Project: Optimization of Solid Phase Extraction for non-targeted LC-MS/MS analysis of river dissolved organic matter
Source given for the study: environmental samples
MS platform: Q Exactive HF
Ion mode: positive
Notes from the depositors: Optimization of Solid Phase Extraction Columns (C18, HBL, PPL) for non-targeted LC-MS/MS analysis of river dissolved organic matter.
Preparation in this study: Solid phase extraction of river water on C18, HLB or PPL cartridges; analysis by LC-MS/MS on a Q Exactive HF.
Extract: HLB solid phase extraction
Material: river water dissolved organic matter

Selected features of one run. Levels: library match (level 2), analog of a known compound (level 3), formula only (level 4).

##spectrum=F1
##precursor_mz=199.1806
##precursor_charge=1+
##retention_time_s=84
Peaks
[55.0549, 28]
[72.0449, 71] (C3H6NO+)
[74.0970, 999] (C4H12N+)
[83.0860, 70] (C6H11+)
[100.0761, 327] (C5H10NO+ loss of C6H13N)
[117.1017, 22]
[194.9442, 39]
[199.1802, 191] (C11H23N2O+ precursor)
Annotation: C11H23N2O+; most likely C11H22N2O as [M+H]+. No structure assigned. Class: Organic carbonic acids and derivatives.
Candidates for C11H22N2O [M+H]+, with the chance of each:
  3-cyclohexyl-1,1-diethylurea, CCN(CC)C(=O)NC1CCCCC1, p=20%
  something else, p=80%

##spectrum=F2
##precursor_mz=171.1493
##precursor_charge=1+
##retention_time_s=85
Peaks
[55.0550, 106] (C4H7+)
[55.9602, 21]
[72.0450, 979] (C3H6NO+ loss of C6H13N)
[83.0860, 263] (C6H11+ loss of C3H8N2O)
[89.0714, 999] (C3H9N2O+ loss of C6H10)
[148.9769, 38]
[171.1492, 863] (C9H19N2O+ precursor)
Annotation: C9H19N2O+; most likely C9H18N2O as [M+H]+. No structure assigned.
Candidates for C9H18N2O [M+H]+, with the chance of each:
  3-Cyclohexyl-1,1-dimethylurea, CN(C)C(=O)NC1CCCCC1, p=24%
  something else, p=76%

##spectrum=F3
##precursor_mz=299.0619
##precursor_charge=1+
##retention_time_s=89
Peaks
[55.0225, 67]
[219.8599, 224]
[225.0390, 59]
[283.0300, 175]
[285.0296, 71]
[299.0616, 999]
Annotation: Unassigned.

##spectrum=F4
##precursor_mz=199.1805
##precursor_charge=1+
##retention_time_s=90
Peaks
[55.0547, 34]
[72.0449, 84] (C3H6NO+)
[74.0970, 999] (C4H12N+)
[83.0861, 55] (C6H11+)
[85.0763, 24]
[100.0761, 316] (C5H10NO+ loss of C6H13N)
[142.0976, 94]
[175.0419, 20]
[194.9433, 38]
[199.1803, 244] (C11H23N2O+ precursor)
Annotation: C11H23N2O+; most likely C11H22N2O as [M+H]+. No structure assigned. Class: Organic carbonic acids and derivatives.
Candidates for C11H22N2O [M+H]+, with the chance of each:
  3-cyclohexyl-1,1-diethylurea, CCN(CC)C(=O)NC1CCCCC1, p=20%
  something else, p=80%

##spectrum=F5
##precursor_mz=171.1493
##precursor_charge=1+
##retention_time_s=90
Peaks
[55.0550, 128] (C4H7+)
[72.0450, 927] (C3H6NO+ loss of C6H13N)
[83.0860, 279] (C6H11+ loss of C3H8N2O)
[89.0714, 999] (C3H9N2O+ loss of C6H10)
[148.9763, 23]
[171.1492, 890] (C9H19N2O+ precursor)
Annotation: C9H19N2O+; most likely C9H18N2O as [M+H]+. No structure assigned.
Candidates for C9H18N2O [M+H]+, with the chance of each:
  3-Cyclohexyl-1,1-dimethylurea, CN(C)C(=O)NC1CCCCC1, p=24%
  something else, p=76%

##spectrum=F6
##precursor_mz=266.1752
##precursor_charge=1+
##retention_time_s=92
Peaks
[51.9632, 38]
[58.0659, 58] (C3H8N+)
[71.0496, 219] (C4H7O+)
[91.0547, 999] (C7H7+)
[113.0607, 43] (C6H9O2+)
[131.0708, 89] (C6H11O3+)
[136.1124, 104] (C9H14N+)
[159.9913, 36]
[174.1124, 126] (C8H16NO3+ loss of C7H8)
[248.0928, 40]
[266.1750, 682] (C15H24NO3+ precursor)
Annotation: Composition C15H24NO3+; not identified further.
Candidates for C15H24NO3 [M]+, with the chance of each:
  C[N+](C)(CCCC(O)CC(=O)O)Cc1ccccc1 (in silico), p=17%
  something else, p=83%

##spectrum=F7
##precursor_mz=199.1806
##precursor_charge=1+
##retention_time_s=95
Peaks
[55.0550, 34]
[72.0450, 67] (C3H6NO+)
[74.0971, 999] (C4H12N+)
[83.0858, 93] (C6H11+)
[85.0766, 77] (C4H9N2+)
[91.1100, 21]
[95.0502, 32]
[100.0762, 308] (C5H10NO+ loss of C6H13N)
[142.0976, 203]
[199.1805, 241] (C11H23N2O+ precursor)
Annotation: C11H23N2O+; most likely C11H22N2O as [M+H]+. No structure assigned. Class: Organic carbonic acids and derivatives.
Candidates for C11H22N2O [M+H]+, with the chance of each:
  3-cyclohexyl-1,1-diethylurea, CCN(CC)C(=O)NC1CCCCC1, p=20%
  something else, p=80%

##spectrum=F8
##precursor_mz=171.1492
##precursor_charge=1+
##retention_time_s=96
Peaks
[55.0551, 106] (C4H7+)
[55.0576, 25]
[69.0705, 20]
[72.0450, 873] (C3H6NO+ loss of C6H13N)
[83.0861, 237] (C6H11+ loss of C3H8N2O)
[89.0714, 999] (C3H9N2O+ loss of C6H10)
[125.0602, 24]
[148.9771, 35]
[171.1493, 821] (C9H19N2O+ precursor)
Annotation: C9H19N2O+; most likely C9H18N2O as [M+H]+. No structure assigned.
Candidates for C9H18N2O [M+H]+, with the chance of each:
  3-Cyclohexyl-1,1-dimethylurea, CN(C)C(=O)NC1CCCCC1, p=24%
  something else, p=76%

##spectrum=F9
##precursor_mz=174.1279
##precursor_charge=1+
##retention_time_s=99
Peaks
[54.9410, 26]
[118.0656, 64] (C8H8N+ loss of C4H8)
[132.0810, 272] (C9H10N+ loss of C3H6)
[145.0884, 55] (C10H11N+•)
[146.0968, 32]
[158.0971, 36] (C11H12N+ loss of CH4)
[159.1045, 87] (C11H13N+•)
[174.1278, 999] (C12H16N+ precursor)
Annotation: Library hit: 2,2,4-Trimethyl-1,2-dihydroquinoline; C12H15N; [M+H]+; CC1=CC(C)(C)Nc2ccccc21. (Organoheterocyclic compounds > Quinolines and derivatives)

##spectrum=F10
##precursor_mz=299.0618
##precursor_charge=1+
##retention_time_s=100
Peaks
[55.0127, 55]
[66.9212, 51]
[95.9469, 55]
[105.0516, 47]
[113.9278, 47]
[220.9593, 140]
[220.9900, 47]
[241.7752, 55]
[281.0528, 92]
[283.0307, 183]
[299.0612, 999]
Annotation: Unassigned.

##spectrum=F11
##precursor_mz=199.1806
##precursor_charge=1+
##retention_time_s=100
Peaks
[55.0549, 21]
[64.9634, 22]
[69.0703, 27]
[72.0451, 59] (C3H6NO+)
[74.0970, 999] (C4H12N+)
[83.0859, 65] (C6H11+)
[100.0760, 285] (C5H10NO+ loss of C6H13N)
[139.0748, 24]
[194.9431, 42]
[199.1806, 252] (C11H23N2O+ precursor)
Annotation: C11H23N2O+; most likely C11H22N2O as [M+H]+. No structure assigned. Class: Organic carbonic acids and derivatives.
Candidates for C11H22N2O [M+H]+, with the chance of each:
  3-cyclohexyl-1,1-diethylurea, CCN(CC)C(=O)NC1CCCCC1, p=20%
  something else, p=80%

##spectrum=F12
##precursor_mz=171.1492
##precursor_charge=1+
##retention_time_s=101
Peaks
[55.0549, 122] (C4H7+)
[69.0705, 24]
[72.0450, 969] (C3H6NO+ loss of C6H13N)
[83.0860, 256] (C6H11+ loss of C3H8N2O)
[89.0714, 999] (C3H9N2O+ loss of C6H10)
[111.0442, 20]
[148.9768, 33]
[171.1491, 869] (C9H19N2O+ precursor)
Annotation: C9H19N2O+; most likely C9H18N2O as [M+H]+. No structure assigned.
Candidates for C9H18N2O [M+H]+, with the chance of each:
  3-Cyclohexyl-1,1-dimethylurea, CN(C)C(=O)NC1CCCCC1, p=24%
  something else, p=76%

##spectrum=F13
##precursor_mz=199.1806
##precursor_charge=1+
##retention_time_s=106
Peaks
[55.0549, 26]
[69.0704, 30]
[72.0450, 75] (C3H6NO+)
[74.0970, 999] (C4H12N+)
[83.0859, 72] (C6H11+)
[100.0761, 318] (C5H10NO+ loss of C6H13N)
[117.1020, 30]
[135.0802, 26]
[163.0760, 22]
[199.1806, 255] (C11H23N2O+ precursor)
Annotation: C11H23N2O+; most likely C11H22N2O as [M+H]+. No structure assigned. Class: Organic carbonic acids and derivatives.
Candidates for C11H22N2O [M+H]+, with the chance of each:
  3-cyclohexyl-1,1-diethylurea, CCN(CC)C(=O)NC1CCCCC1, p=20%
  something else, p=80%

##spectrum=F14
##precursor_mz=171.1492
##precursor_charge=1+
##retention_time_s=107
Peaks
[55.0549, 128] (C4H7+)
[72.0450, 875] (C3H6NO+ loss of C6H13N)
[83.0860, 241] (C6H11+ loss of C3H8N2O)
[89.0714, 999] (C3H9N2O+ loss of C6H10)
[125.0595, 22]
[126.0917, 37]
[143.0854, 24]
[148.9775, 27]
[171.1492, 842] (C9H19N2O+ precursor)
Annotation: C9H19N2O+; most likely C9H18N2O as [M+H]+. No structure assigned.
Candidates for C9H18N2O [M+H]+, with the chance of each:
  3-Cyclohexyl-1,1-dimethylurea, CN(C)C(=O)NC1CCCCC1, p=24%
  something else, p=76%

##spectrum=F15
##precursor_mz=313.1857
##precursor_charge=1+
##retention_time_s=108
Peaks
[57.0342, 856] (C3H5O+)
[59.0498, 167] (C3H7O+)
[74.0971, 41]
[83.0498, 44] (C5H7O+)
[84.0809, 36]
[87.0446, 80] (C4H7O2+)
[89.0602, 765] (C4H9O2+)
[101.0600, 999] (C5H9O2+)
[133.0860, 33]
[145.0862, 290] (C7H13O3+)
[145.8711, 34]
[159.1168, 39]
[163.0965, 53] (C7H15O4+)
[220.9487, 64]
Annotation: C13H29O8+; most likely C13H28O8 as [M+H]+. No structure assigned. Class: Glycerolipids.
Candidates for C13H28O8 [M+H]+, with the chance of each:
  OCCOCCOCCOCC(O)COCCOCCO (in silico), p=13%
  OCCOCCOCCOCC(CO)OCCOCCO, p=8%
  OCCOCCOCC(COCCO)OCCOCCO, p=4%
  pentaerythritol ethoxylate (3/4 EO/OH), OCCOCC(COCCO)(COCCO)COCCO, p=3%
  something else, p=72%

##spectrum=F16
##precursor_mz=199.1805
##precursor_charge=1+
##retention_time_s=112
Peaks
[55.0548, 39]
[65.9606, 22]
[69.0704, 22]
[72.0448, 99] (C3H6NO+)
[74.0971, 999] (C4H12N+)
[81.0704, 31]
[83.0860, 67] (C6H11+)
[97.0284, 24]
[100.0761, 363] (C5H10NO+ loss of C6H13N)
[107.0495, 24]
[139.0751, 37]
[153.0545, 26]
[163.0726, 24]
[199.1805, 276] (C11H23N2O+ precursor)
Annotation: C11H23N2O+; most likely C11H22N2O as [M+H]+. No structure assigned. Class: Organic carbonic acids and derivatives.
Candidates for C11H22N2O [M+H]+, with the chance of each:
  3-cyclohexyl-1,1-diethylurea, CCN(CC)C(=O)NC1CCCCC1, p=20%
  something else, p=80%

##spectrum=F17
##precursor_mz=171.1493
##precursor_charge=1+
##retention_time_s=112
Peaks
[55.0549, 101] (C4H7+)
[72.0450, 957] (C3H6NO+ loss of C6H13N)
[83.0860, 275] (C6H11+ loss of C3H8N2O)
[89.0714, 999] (C3H9N2O+ loss of C6H10)
[92.0493, 20]
[111.0446, 29]
[125.0597, 22]
[126.0913, 28]
[148.9767, 31]
[171.1490, 806] (C9H19N2O+ precursor)
Annotation: C9H19N2O+; most likely C9H18N2O as [M+H]+. No structure assigned.
Candidates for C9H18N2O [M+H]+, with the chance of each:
  3-Cyclohexyl-1,1-dimethylurea, CN(C)C(=O)NC1CCCCC1, p=24%
  something else, p=76%

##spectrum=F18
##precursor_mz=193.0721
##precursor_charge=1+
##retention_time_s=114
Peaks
[55.0185, 15] (C3H3O+)
[91.0544, 9]
[93.0701, 7]
[105.0704, 12]
[119.0858, 10]
[133.0651, 9]
[147.0437, 9]
[147.0803, 16]
[152.0455, 200] (C6H6N3O2+ loss of C2H3N)
[165.0904, 20]
[175.0153, 21]
[175.0617, 69] (C8H7N4O+ loss of H2O)
[180.0401, 144]
[193.0719, 999] (C8H9N4O2+ precursor)
Annotation: Composition C8H9N4O2+; not identified further.

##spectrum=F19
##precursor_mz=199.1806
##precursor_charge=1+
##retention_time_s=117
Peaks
[55.0549, 30]
[72.0449, 77] (C3H6NO+)
[74.0970, 999] (C4H12N+)
[83.0859, 57] (C6H11+)
[87.0556, 39]
[100.0761, 233] (C5H10NO+ loss of C6H13N)
[117.1022, 29]
[135.0802, 22]
[153.0539, 23]
[194.9429, 20]
[199.1809, 223] (C11H23N2O+ precursor)
Annotation: C11H23N2O+; most likely C11H22N2O as [M+H]+. No structure assigned. Class: Organic carbonic acids and derivatives.
Candidates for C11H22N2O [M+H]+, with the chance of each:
  3-cyclohexyl-1,1-diethylurea, CCN(CC)C(=O)NC1CCCCC1, p=20%
  something else, p=80%

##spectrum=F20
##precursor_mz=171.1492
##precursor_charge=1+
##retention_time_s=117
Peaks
[55.0549, 88] (C4H7+)
[72.0450, 845] (C3H6NO+ loss of C6H13N)
[83.0860, 229] (C6H11+ loss of C3H8N2O)
[89.0714, 999] (C3H9N2O+ loss of C6H10)
[148.9771, 33]
[171.1493, 766] (C9H19N2O+ precursor)
Annotation: C9H19N2O+; most likely C9H18N2O as [M+H]+. No structure assigned.
Candidates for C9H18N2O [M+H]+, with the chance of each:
  3-Cyclohexyl-1,1-dimethylurea, CN(C)C(=O)NC1CCCCC1, p=24%
  something else, p=76%

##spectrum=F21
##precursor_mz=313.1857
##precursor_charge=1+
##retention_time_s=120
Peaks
[57.0342, 267] (C3H5O+)
[59.0498, 49] (C3H7O+)
[73.0289, 20]
[87.0444, 40]
[89.0602, 999] (C4H9O2+)
[101.0602, 240] (C5H9O2+)
[107.0704, 30]
[133.0863, 57] (C6H13O3+)
[145.0861, 174] (C7H13O3+)
[203.0685, 20]
[207.1214, 24]
[220.9876, 40]
[221.0095, 25]
Annotation: C13H29O8+; most likely C13H28O8 as [M+H]+. No structure assigned. Class: Glycerolipids.
Candidates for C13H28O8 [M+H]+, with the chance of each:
  OCCOCCOCCOCC(O)COCCOCCO (in silico), p=13%
  OCCOCCOCCOCC(CO)OCCOCCO, p=8%
  OCCOCCOCC(COCCO)OCCOCCO, p=4%
  pentaerythritol ethoxylate (3/4 EO/OH), OCCOCC(COCCO)(COCCO)COCCO, p=3%
  something else, p=72%

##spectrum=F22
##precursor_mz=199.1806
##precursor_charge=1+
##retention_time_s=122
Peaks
[55.0548, 33]
[72.0448, 63] (C3H6NO+)
[74.0971, 999] (C4H12N+)
[83.0859, 76] (C6H11+)
[97.0655, 20]
[100.0763, 287] (C5H10NO+ loss of C6H13N)
[153.0894, 24]
[182.0083, 24]
[194.9444, 23]
[199.1808, 230] (C11H23N2O+ precursor)
Annotation: C11H23N2O+; most likely C11H22N2O as [M+H]+. No structure assigned. Class: Organic carbonic acids and derivatives.
Candidates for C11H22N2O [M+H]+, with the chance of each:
  3-cyclohexyl-1,1-diethylurea, CCN(CC)C(=O)NC1CCCCC1, p=20%
  something else, p=80%

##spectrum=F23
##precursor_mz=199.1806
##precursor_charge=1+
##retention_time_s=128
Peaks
[55.0548, 32]
[69.0704, 25]
[72.0451, 58] (C3H6NO+)
[74.0970, 999] (C4H12N+)
[83.0859, 66] (C6H11+)
[100.0761, 317] (C5H10NO+ loss of C6H13N)
[117.1024, 31]
[135.0805, 30]
[153.0540, 24]
[153.0668, 28]
[153.0909, 25]
[171.0809, 29]
[199.1806, 215] (C11H23N2O+ precursor)
Annotation: C11H23N2O+; most likely C11H22N2O as [M+H]+. No structure assigned. Class: Organic carbonic acids and derivatives.
Candidates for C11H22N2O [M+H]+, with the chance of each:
  3-cyclohexyl-1,1-diethylurea, CCN(CC)C(=O)NC1CCCCC1, p=20%
  something else, p=80%

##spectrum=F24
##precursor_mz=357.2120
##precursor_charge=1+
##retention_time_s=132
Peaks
[57.0342, 398] (C3H5O+)
[59.0496, 63] (C3H7O+)
[74.0967, 62]
[87.0443, 91] (C4H7O2+)
[89.0602, 999] (C4H9O2+)
[101.0601, 447] (C5H9O2+)
[107.0703, 39]
[133.0863, 163] (C6H13O3+)
[145.0862, 237] (C7H13O3+)
[151.0962, 37]
[207.1222, 28]
[215.1084, 23]
[221.9845, 57]
[232.2801, 25]
Annotation: C15H33O9+; most likely C15H32O9 as [M+H]+. No structure assigned. Class: Glycerolipids.
Candidates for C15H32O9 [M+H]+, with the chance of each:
  1,3-bis[2-[2-(2-hydroxyethoxy)ethoxy]ethoxy]propan-2-ol, OCCOCCOCCOCC(O)COCCOCCOCCO, p=16%
  something else, p=84%

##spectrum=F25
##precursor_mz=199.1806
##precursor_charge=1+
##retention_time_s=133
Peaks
[55.0550, 41] (C4H7+)
[69.0708, 25]
[72.0451, 81] (C3H6NO+)
[74.0970, 999] (C4H12N+)
[83.0863, 72] (C6H11+)
[100.0761, 258] (C5H10NO+ loss of C6H13N)
[153.0907, 21]
[181.0849, 28]
[194.9426, 30]
[199.1804, 273] (C11H23N2O+ precursor)
Annotation: C11H23N2O+; most likely C11H22N2O as [M+H]+. No structure assigned. Class: Organic carbonic acids and derivatives.
Candidates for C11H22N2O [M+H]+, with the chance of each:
  3-cyclohexyl-1,1-diethylurea, CCN(CC)C(=O)NC1CCCCC1, p=20%
  something else, p=80%

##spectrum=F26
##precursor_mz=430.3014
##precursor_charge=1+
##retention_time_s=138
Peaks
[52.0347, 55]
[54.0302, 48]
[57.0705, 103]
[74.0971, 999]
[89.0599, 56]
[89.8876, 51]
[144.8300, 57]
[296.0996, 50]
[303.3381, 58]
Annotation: No confident match or formula.

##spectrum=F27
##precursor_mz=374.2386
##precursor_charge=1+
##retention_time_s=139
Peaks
[57.0341, 255] (C3H5O+)
[74.0971, 230]
[87.0443, 128] (C4H7O2+)
[89.0602, 999] (C4H9O2+)
[99.0443, 48] (C5H7O2+)
[101.0601, 391] (C5H9O2+)
[103.0391, 96] (C4H7O3+)
[133.0860, 578] (C6H13O3+)
[145.0861, 285] (C7H13O3+)
[151.0963, 78] (C6H15O4+)
[189.1118, 59] (C9H17O4+)
[194.2050, 40]
[275.0915, 43]
[303.3300, 43]
Annotation: Composition C15H36NO9+; not identified further. Class: Glycerolipids.

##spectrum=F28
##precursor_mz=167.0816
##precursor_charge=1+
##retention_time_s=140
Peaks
[79.0548, 40] (C6H7+ loss of C2H4N2O2)
[83.0495, 51] (C5H7O+ loss of C3H4N2O)
[93.0704, 63] (C7H9+ loss of CH2N2O2)
[95.0495, 35] (C6H7O+ loss of C2H4N2O)
[107.0859, 90]
[110.0356, 41] (C6H6O2+•)
[121.0651, 71]
[121.0762, 358] (C7H9N2+ loss of CH2O2)
[121.1013, 35]
[122.0840, 110] (C7H10N2+•)
[123.0919, 36] (C7H11N2+ loss of CO2)
[139.0751, 49]
[149.0712, 181] (C8H9N2O+ loss of H2O)
[167.0818, 999] (C8H11N2O2+ precursor)
Annotation: C8H11N2O2+; most likely C8H10N2O2 as [M+H]+. No structure assigned.

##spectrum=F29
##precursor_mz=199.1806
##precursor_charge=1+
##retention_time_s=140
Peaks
[55.0547, 36]
[72.0449, 80] (C3H6NO+)
[74.0970, 999] (C4H12N+)
[83.0857, 70] (C6H11+)
[100.0761, 307] (C5H10NO+ loss of C6H13N)
[117.1024, 26]
[135.0801, 26]
[139.0748, 39]
[143.0855, 24]
[153.0552, 25]
[153.0905, 26]
[170.0583, 25]
[181.0489, 25]
[199.1804, 226] (C11H23N2O+ precursor)
Annotation: C11H23N2O+; most likely C11H22N2O as [M+H]+. No structure assigned. Class: Organic carbonic acids and derivatives.
Candidates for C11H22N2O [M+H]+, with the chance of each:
  3-cyclohexyl-1,1-diethylurea, CCN(CC)C(=O)NC1CCCCC1, p=20%
  something else, p=80%

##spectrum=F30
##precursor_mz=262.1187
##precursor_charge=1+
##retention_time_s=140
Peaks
[56.0502, 146] (C3H6N+)
[83.0611, 67] (C4H7N2+)
[104.0499, 137] (C7H6N+)
[132.0439, 30]
[139.0502, 40]
[145.0755, 42] (C9H9N2+)
[152.1657, 36]
[175.0729, 42]
[204.1131, 322] (C11H14N3O+ loss of C2H2O2)
[214.0975, 999] (C12H12N3O+ loss of CH4O2)
[216.1044, 46]
[234.0869, 34]
[244.1075, 92] (C13H14N3O2+ loss of H2O)
[262.1185, 296] (C13H16N3O3+ precursor)
Annotation: C13H16N3O3+; most likely C13H15N3O3 as [M+H]+. No structure assigned. Class: Azoles.
Candidates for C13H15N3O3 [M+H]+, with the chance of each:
  Cc1c(NC(=O)CO)c(=O)n(-c2ccccc2)n1C (in silico), p=16%
  something else, p=84%
